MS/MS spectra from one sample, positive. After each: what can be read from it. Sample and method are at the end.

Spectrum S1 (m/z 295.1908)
[193.123,1.000] = C12H17O2+;[137.060,0.830] = C8H9O2+;[133.102,0.736] = C10H13+;[179.106,0.511] = C11H15O2+;[175.109,0.407];[147.118,0.392] = C11H15+;[165.057,0.357];[137.094,0.288];[153.057,0.288];[119.086,0.284] = C9H11+;[221.119,0.245] = C13H17O3+ loss of C4H10O;[161.097,0.210] = C11H13O+;[123.048,0.201];[151.117,0.201]
ID: The ion is C17H27O4+. It comes off at 5.4 min.

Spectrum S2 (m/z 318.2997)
[270.279,1.000] = C17H36NO+ loss of CH4O2;[318.301,0.356] = C18H40NO3+ precursor;[271.283,0.110];[316.321,0.079];[118.086,0.062] = C5H12NO2+;[226.046,0.062];[225.044,0.060];[261.113,0.060];[150.063,0.054];[216.123,0.054];[256.272,0.047];[282.274,0.047];[300.279,0.046];[268.256,0.042]
ID: The ion is C18H40NO3+. It comes off at 5.6 min.
Structure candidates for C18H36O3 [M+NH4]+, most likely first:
7% 10(S)-Hydroxyoctadecanoic acid, CCCCCCCCC(O)CCCCCCCCC(=O)O
5% 8-hydroxyoctadecanoic acid, CCCCCCCCCCC(O)CCCCCCC(=O)O
88% something else

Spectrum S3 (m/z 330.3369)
[330.336,1.000] = C20H44NO2+ precursor;[312.326,0.144] = C20H42NO+ loss of H2O;[106.088,0.056];[313.328,0.030];[171.014,0.021];[286.311,0.016] = C18H40NO+ loss of C2H4O;[102.093,0.014];[155.018,0.011];[268.297,0.009];[287.308,0.007];[107.091,0.006];[312.277,0.005];[95.085,0.005];[172.017,0.005]
ID: The ion is C20H44NO2+. It comes off at 6.1 min.

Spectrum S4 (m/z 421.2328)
[321.144,1.000] = C12H27NaO6P+;[421.237,0.996] = C18H39NaO7P+ precursor;[146.984,0.597] = C4H4O4P+;[221.058,0.596];[322.150,0.184];[203.045,0.169] = C6H13NaO4P+;[141.090,0.086] = C6H14NaO2+;[120.971,0.069];[164.995,0.043];[149.026,0.043];[419.271,0.039];[222.061,0.032];[204.041,0.031];[265.082,0.029]
ID: C18H39NaO7P+; most likely C18H39O7P as [M+Na]+. No structure assigned. It comes off at 6.3 min.
Structure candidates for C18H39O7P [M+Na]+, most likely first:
17% Tri(butoxyethyl)phosphate, CCCCOCCOP(=O)(OCCOCCCC)OCCOCCCC
83% something else

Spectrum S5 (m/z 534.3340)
[363.173,1.000] = C20H28O4P+;[307.111,0.701] = C16H20O4P+;[251.048,0.373] = C12H12O4P+;[364.176,0.201];[419.233,0.139];[308.114,0.110];[497.278,0.094];[252.052,0.049];[420.241,0.046];[531.395,0.025];[441.220,0.025];[475.296,0.020]
ID: C30H49NO5P+; most likely C30H45O5P as [M+NH4]+. No structure assigned. It comes off at 7.0 min.
Structure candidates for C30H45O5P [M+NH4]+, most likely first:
22% CC(=O)OP(=O)(Oc1ccc(C(C)(C)C)cc1C(C)(C)C)Oc1ccc(C(C)(C)C)cc1C(C)(C)C (in silico)
78% something else

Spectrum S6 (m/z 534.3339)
[363.172,1.000] = C20H28O4P+;[307.109,0.671] = C16H20O4P+;[251.047,0.356] = C12H12O4P+;[364.175,0.187];[419.236,0.146] = C24H36O4P+;[497.278,0.093];[308.113,0.091];[252.048,0.046];[420.238,0.045];[475.303,0.024];[309.115,0.022];[441.213,0.022]
ID: C30H49NO5P+; most likely C30H45O5P as [M+NH4]+. No structure assigned. It comes off at 7.1 min.
Structure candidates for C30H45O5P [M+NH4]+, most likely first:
22% CC(=O)OP(=O)(Oc1ccc(C(C)(C)C)cc1C(C)(C)C)Oc1ccc(C(C)(C)C)cc1C(C)(C)C (in silico)
78% something else

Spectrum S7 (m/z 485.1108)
[485.110,1.000] = C23H21F3N2NaO3S+ precursor;[301.055,0.170];[225.065,0.125];[227.042,0.089];[224.069,0.087];[302.061,0.076];[226.048,0.071];[299.052,0.065];[483.379,0.063];[286.019,0.062];[283.058,0.061];[332.140,0.055];[223.074,0.051];[169.050,0.050] = C6H11F2OS+
ID: The ion is C23H21F3N2NaO3S+. This ion alone may not settle the call. It comes off at 7.1 min.

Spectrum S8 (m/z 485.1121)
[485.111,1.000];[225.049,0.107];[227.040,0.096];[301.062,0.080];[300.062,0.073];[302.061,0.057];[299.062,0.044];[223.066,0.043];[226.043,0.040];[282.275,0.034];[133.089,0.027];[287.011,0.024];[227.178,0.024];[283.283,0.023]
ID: The ion is C23H21F3N2NaO3S+. This ion alone may not settle the call. It comes off at 7.1 min.

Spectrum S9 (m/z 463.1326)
[225.043,1.000];[299.061,0.901];[223.063,0.663];[300.061,0.207];[226.041,0.173];[283.038,0.137];[301.061,0.118];[227.037,0.111] = C8H10F3O2S+;[224.063,0.095];[167.055,0.090] = C6H12FO2S+;[281.050,0.090];[355.063,0.085];[285.001,0.079];[461.356,0.076]
ID: The ion is C23H22F3N2O3S+. It comes off at 7.2 min.

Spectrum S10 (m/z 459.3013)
[291.115,1.000] = C16H20O3P+;[347.178,0.815] = C20H28O3P+;[235.053,0.722] = C12H12O3P+;[348.183,0.161];[292.118,0.145];[236.057,0.105];[171.016,0.095];[403.239,0.078] = C24H36O3P+ loss of C4H8;[147.119,0.038];[155.019,0.024];[159.023,0.023];[404.243,0.021]
ID: C28H44O3P+; most likely C28H43O3P as [M+H]+. No structure assigned. Class: Benzene and substituted derivatives. It comes off at 8.5 min.
Structure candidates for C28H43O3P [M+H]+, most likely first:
49% bis(2,4-ditert-butylphenyl) hydrogen phosphite, CC(C)(C)c1ccc(OP(O)Oc2ccc(C(C)(C)C)cc2C(C)(C)C)c(C(C)(C)C)c1
3% bis(3,5-ditert-butylphenyl) hydrogen phosphite, CC(C)(C)c1cc(OP(O)Oc2cc(C(C)(C)C)cc(C(C)(C)C)c2)cc(C(C)(C)C)c1
3% bis(3,4-ditert-butylphenyl) hydrogen phosphite, CC(C)(C)c1ccc(OP(O)Oc2ccc(C(C)(C)C)c(C(C)(C)C)c2)cc1C(C)(C)C
45% something else

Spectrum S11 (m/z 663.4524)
[495.267,1.000] = C30H40O4P+;[551.328,0.543] = C34H48O4P+;[439.202,0.388] = C26H32O4P+;[496.270,0.300];[607.393,0.238] = C38H56O4P+ loss of C4H8;[552.331,0.209];[440.205,0.115];[608.394,0.089];[383.138,0.085];[663.454,0.065] = C42H64O4P+ precursor;[497.271,0.059];[553.338,0.039];[609.396,0.022];[363.170,0.022]
ID: Putatively Tris(2,4-di-tert-butylphenyl)phosphate (C42H63O4P, [M+H]+): CC(C)(C)c1ccc(OP(=O)(Oc2ccc(C(C)(C)C)cc2C(C)(C)C)Oc2ccc(C(C)(C)C)cc2C(C)(C)C)c(C(C)(C)C)c1. It comes off at 10.2 min.

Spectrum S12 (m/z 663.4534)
[495.263,1.000];[551.327,0.517] = C34H48O4P+;[439.202,0.396] = C26H32O4P+;[496.267,0.311];[607.388,0.198];[552.328,0.178];[383.137,0.111];[440.206,0.092];[608.393,0.086];[497.268,0.053];[663.456,0.047] = C42H64O4P+ precursor;[553.334,0.043];[384.142,0.025];[609.397,0.020]
ID: C42H63O4P, seen as [M+H]+. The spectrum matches Tris(2,4-di-tert-butylphenyl)phosphate, CC(C)(C)c1ccc(OP(=O)(Oc2ccc(C(C)(C)C)cc2C(C)(C)C)Oc2ccc(C(C)(C)C)cc2C(C)(C)C)c(C(C)(C)C)c1 (MSI level 2). It comes off at 10.3 min.

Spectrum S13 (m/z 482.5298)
[328.357,1.000] = C21H46NO+;[329.358,0.297];[357.397,0.115];[338.380,0.079] = C23H48N+;[356.367,0.069];[339.390,0.068];[310.346,0.067] = C21H44N+;[311.354,0.065];[300.331,0.049];[226.233,0.047];[149.025,0.045];[338.120,0.044];[95.080,0.038]
ID: The ion is C32H68NO+. It comes off at 10.5 min.

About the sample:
Acquired on: maXis
Run details: run type: blank; method: C18 reversed phase, ESI positive, maXis Q-TOF
Dataset: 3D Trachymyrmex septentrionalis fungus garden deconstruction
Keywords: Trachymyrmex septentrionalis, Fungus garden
